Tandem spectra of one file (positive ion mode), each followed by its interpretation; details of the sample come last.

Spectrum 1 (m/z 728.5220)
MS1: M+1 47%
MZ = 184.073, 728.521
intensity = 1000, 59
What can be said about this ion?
[M+H]+ of PC 32:3, C40H74NO8P. Estimated probability 0.97. RT = 6.6 min Collision energy 22.5.
Peak formulas, by exact mass: 184.073 = C5H15NO4P+; 728.521 = precursor

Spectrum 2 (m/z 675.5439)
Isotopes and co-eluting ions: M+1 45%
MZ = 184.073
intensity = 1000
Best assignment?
SM 32:1;O2, C37H75N2O6P, [M+H]+; sphingomyelin by its class-specific fragments. RT = 6.7 min Collision energy 22.5.
Peak formulas, by exact mass: 184.073 = C5H15NO4P+

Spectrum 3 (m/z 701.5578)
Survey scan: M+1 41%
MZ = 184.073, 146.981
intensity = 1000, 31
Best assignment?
[M+H]+ of SM 34:2;O2, C39H77N2O6P. Estimated probability 0.97. RT = 6.6 min Collision energy 22.5.
Peak formulas, by exact mass: 184.073 = C5H15NO4P+

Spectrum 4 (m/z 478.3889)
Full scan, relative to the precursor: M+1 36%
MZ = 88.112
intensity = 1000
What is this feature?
Ion formula C29H52NO4+; adduct and structure open. Estimated probability 0.97. RT = 6.5 min Collision energy 22.5.
Peak formulas, by exact mass: 88.112 = C5H14N+

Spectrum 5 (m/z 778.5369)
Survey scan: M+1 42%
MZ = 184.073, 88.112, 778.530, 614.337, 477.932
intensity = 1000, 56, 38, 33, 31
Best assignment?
Fragments are those of a phosphatidylcholine. Mass fits PC 36:6, C44H76NO8P, as [M+H]+. RT = 6.7 min Collision energy 22.5.
Peak formulas, by exact mass: 88.112 = C5H14N+; 184.073 = C5H15NO4P+; 778.530 = precursor

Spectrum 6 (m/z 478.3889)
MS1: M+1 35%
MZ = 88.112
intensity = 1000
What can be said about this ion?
Ion formula C29H52NO4+; adduct and structure open. Estimated probability 0.97. RT = 6.6 min Collision energy 22.5.
Peak formulas, by exact mass: 88.112 = C5H14N+

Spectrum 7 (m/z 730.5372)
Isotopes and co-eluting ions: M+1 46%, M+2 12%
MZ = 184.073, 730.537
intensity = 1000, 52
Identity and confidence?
Ion formula C40H77NO8P+; adduct and structure open. Estimated probability 0.91. RT = 6.9 min Collision energy 22.5.
Peak formulas, by exact mass: 184.073 = C5H15NO4P+; 730.537 = precursor

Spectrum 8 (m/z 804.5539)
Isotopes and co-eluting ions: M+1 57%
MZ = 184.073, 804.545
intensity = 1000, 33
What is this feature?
[M+H]+ of PC 38:7, C46H78NO8P (rule-based lipid annotation). RT = 6.5 min Collision energy 22.5.
Peak formulas, by exact mass: 184.073 = C5H15NO4P+; 804.545 = precursor

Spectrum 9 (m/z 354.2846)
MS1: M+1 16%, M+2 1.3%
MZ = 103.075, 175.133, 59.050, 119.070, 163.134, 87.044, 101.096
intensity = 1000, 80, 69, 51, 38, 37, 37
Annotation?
Ion C17H40NO6+, likely [M+NH4]+ of C17H36O6; structure open. Class: Organooxygen compounds. Estimated probability 0.93. RT = 6.7 min Collision energy 22.5.
Peak formulas, by exact mass: 59.050 = C3H7O+; 103.075 = C5H11O2+; 119.070 = C5H11O3+; 175.133 = C9H19O3+ loss of C8H21NO3
Possible structures for C17H36O6 [M+NH4]+ (probability): CCCCOCCOCCOCOCCOCCOCCCC, p=0.28; something else, p=0.72

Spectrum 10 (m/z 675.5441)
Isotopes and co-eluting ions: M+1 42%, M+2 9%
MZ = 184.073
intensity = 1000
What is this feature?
Ion C37H76N2O6P+, likely [M+H]+ of C37H75N2O6P; structure open. Estimated probability 0.95. RT = 6.6 min Collision energy 22.5.
Peak formulas, by exact mass: 184.073 = C5H15NO4P+

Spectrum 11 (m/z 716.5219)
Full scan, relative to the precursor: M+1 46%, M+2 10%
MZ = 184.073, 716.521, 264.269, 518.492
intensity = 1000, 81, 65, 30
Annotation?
Ion formula C39H75NO8P+; adduct and structure open. Estimated probability 0.98. RT = 6.5 min Collision energy 22.5.
Peak formulas, by exact mass: 184.073 = C5H15NO4P+; 264.269 = C18H34N+; 716.521 = precursor

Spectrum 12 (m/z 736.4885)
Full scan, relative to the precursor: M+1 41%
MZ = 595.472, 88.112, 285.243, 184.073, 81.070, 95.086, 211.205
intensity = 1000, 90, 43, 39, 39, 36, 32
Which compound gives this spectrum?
[M+H]+ of PE 36:6, C41H70NO8P (rule-based lipid annotation). Sum composition; the individual chains are not resolved. RT = 6.8 min Collision energy 22.5.
Peak formulas, by exact mass: 88.112 = C5H14N+; 285.243 = C17H33O3+; 595.472 = C39H63O4+ loss of C2H8NO4P

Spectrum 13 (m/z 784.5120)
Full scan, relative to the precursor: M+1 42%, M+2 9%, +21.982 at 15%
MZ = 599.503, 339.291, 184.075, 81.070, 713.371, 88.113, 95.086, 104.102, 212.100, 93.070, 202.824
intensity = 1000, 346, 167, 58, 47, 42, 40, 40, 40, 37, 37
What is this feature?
Level 3: PS 36:4 | C42H74NO10P | [M+H]+. RT = 6.9 min Collision energy 22.5.
Peak formulas, by exact mass: 81.070 = C6H9+; 88.113 = C5H14N+; 95.086 = C7H11+; 339.291 = C21H39O3+; 599.503 = C39H67O4+ loss of C3H8NO6P

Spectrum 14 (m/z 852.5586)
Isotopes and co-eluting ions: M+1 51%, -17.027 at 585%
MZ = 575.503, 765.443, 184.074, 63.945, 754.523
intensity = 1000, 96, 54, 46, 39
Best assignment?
Level 3: PI 34:2 | C43H79O13P | [M+NH4]+. RT = 6.9 min Collision energy 22.5.
Peak formulas, by exact mass: 575.503 = C37H67O4+

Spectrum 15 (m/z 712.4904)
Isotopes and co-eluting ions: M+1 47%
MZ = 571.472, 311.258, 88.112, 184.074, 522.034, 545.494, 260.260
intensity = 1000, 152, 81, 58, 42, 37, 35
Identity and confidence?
Ion formula C39H71NO8P+; adduct and structure open. Estimated probability 1.00. RT = 6.8 min Collision energy 22.5.
Peak formulas, by exact mass: 88.112 = C5H14N+; 184.074 = C5H15NO4P+; 311.258 = C19H35O3+; 571.472 = C37H63O4+ loss of C2H8NO4P

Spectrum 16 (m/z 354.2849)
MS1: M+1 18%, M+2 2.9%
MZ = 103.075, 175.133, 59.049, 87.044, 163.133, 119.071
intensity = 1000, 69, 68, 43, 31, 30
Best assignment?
Ion C17H40NO6+, likely [M+NH4]+ of C17H36O6; structure open. Estimated probability 0.94. RT = 6.5 min Collision energy 22.5.
Peak formulas, by exact mass: 59.049 = C3H7O+; 87.044 = C4H7O2+; 103.075 = C5H11O2+; 175.133 = C9H19O3+ loss of C8H21NO3
Possible structures for C17H36O6 [M+NH4]+ (probability): CCCCOCCOCCOCOCCOCCOCCCC, p=0.28; something else, p=0.72

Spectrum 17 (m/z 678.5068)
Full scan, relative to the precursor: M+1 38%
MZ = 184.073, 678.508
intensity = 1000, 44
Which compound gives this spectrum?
[M+H]+ of PC 28:0, C36H72NO8P. Estimated probability 1.00. RT = 6.8 min Collision energy 22.5.
Peak formulas, by exact mass: 184.073 = C5H15NO4P+; 678.508 = precursor

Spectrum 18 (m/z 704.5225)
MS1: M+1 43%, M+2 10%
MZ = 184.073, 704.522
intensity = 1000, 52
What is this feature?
Ion C38H75NO8P+, likely [M+H]+ of C38H74NO8P; structure open. Estimated probability 1.00. RT = 6.8 min Collision energy 22.5.
Peak formulas, by exact mass: 184.073 = C5H15NO4P+; 704.522 = precursor

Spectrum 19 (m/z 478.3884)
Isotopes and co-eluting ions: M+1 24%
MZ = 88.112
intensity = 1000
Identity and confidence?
Ion formula C29H52NO4+; adduct and structure open. Estimated probability 0.97. RT = 6.8 min Collision energy 22.5.
Peak formulas, by exact mass: 88.112 = C5H14N+

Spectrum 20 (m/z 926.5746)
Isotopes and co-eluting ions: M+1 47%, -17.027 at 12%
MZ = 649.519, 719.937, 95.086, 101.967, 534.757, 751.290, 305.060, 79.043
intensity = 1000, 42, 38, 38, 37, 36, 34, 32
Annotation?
Fragments are those of a phosphatidylinositol. Mass fits PI 40:7, C49H81O13P, as [M+NH4]+. RT = 6.8 min Collision energy 22.5.

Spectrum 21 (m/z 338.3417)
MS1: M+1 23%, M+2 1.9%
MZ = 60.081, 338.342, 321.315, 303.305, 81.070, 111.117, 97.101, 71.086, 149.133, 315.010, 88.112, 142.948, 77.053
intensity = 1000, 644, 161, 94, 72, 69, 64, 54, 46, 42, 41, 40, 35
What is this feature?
Ion formula C22H44NO+; adduct and structure open. Possibly formed in the source. Estimated probability 1.00. RT = 6.6 min Collision energy 22.5.
Peak formulas, by exact mass: 60.081 = C3H10N+; 71.086 = C5H11+; 81.070 = C6H9+; 88.112 = C5H14N+; 97.101 = C7H13+; 111.117 = C8H15+; 149.133 = C11H17+ loss of C11H27NO; 303.305 = C22H39+ loss of H2O + NH3; 321.315 = C22H41O+ loss of NH3; 338.342 = precursor

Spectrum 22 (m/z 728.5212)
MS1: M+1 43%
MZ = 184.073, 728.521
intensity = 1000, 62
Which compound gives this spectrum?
[M+H]+ of PC 32:3, C40H74NO8P. Estimated probability 0.97. RT = 6.7 min Collision energy 22.5.
Peak formulas, by exact mass: 184.073 = C5H15NO4P+; 728.521 = precursor

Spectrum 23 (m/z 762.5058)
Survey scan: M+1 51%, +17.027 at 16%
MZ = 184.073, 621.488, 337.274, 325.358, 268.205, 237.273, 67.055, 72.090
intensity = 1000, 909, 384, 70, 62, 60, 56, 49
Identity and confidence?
Ion formula C43H73NO8P+; adduct and structure open. Estimated probability 0.99. RT = 6.8 min Collision energy 22.5.
Peak formulas, by exact mass: 67.055 = C5H7+; 184.073 = C5H15NO4P+; 268.205 = C19H26N+; 337.274 = C21H37O3+; 621.488 = C41H65O4+ loss of C2H8NO4P

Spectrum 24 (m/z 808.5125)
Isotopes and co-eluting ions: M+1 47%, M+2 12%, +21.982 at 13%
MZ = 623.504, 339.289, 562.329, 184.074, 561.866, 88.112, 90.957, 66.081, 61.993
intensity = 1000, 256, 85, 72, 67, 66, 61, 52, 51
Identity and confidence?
PS 38:6, C44H74NO10P, [M+H]+; phosphatidylserine by its class-specific fragments. RT = 6.5 min Collision energy 22.5.
Peak formulas, by exact mass: 88.112 = C5H14N+; 339.289 = C21H39O3+; 562.329 = C31H49NO6P+

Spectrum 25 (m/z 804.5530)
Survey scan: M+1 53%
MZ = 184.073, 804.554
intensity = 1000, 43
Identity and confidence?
[M+H]+ of PC 38:7, C46H78NO8P. Estimated probability 1.00. RT = 6.7 min Collision energy 22.5.
Peak formulas, by exact mass: 184.073 = C5H15NO4P+; 804.554 = precursor

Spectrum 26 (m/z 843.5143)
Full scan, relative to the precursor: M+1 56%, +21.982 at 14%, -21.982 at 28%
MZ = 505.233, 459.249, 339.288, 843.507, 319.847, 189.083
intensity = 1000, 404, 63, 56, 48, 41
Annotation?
Ion C46H77NaO10P+, likely [M+Na]+ of C46H77O10P; structure open. Class: Glycerophospholipids. Estimated probability 0.96. RT = 6.5 min Collision energy 22.5.

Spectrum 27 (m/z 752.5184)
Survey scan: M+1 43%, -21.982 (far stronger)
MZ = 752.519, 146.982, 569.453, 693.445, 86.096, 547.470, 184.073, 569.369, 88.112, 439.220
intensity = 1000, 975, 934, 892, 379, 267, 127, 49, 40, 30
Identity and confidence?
Ion C40H76NNaO8P+, likely [M+Na]+ of C40H76NO8P; structure open. Class: Glycerophospholipids. Estimated probability 0.96. RT = 6.9 min Collision energy 22.5.
Peak formulas, by exact mass: 86.096 = C5H12N+; 88.112 = C5H14N+; 146.982 = C2H5NaO4P+; 693.445 = C37H67NaO8P+ loss of C3H9N; 752.519 = precursor

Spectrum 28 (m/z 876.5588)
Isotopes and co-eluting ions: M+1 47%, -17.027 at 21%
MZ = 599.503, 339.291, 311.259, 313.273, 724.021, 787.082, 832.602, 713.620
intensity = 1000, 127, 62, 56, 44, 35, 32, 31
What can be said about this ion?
Lipid: PI 36:4 (C45H79O13P, [M+NH4]+). RT = 6.8 min Collision energy 22.5.
Peak formulas, by exact mass: 311.259 = C19H35O3+; 313.273 = C19H37O3+; 339.291 = C24H37N+•; 599.503 = C39H67O4+

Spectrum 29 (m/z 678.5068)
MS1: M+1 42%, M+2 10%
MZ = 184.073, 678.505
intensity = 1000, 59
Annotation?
Ion C36H73NO8P+, likely [M+H]+ of C36H72NO8P; structure open. Estimated probability 1.00. RT = 6.6 min Collision energy 22.5.
Peak formulas, by exact mass: 184.073 = C5H15NO4P+; 678.505 = precursor

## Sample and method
Sample origin: Homo sapiens
MS platform: Thermo Q Exactive Orbitrap
This injection: material: HepG2 cells; time: 24 h; strain: HepG2; method: Reversed phase; Acquity CSH C18 (100 x 2.1mm, 1.7um); treatment: untreated control
Title: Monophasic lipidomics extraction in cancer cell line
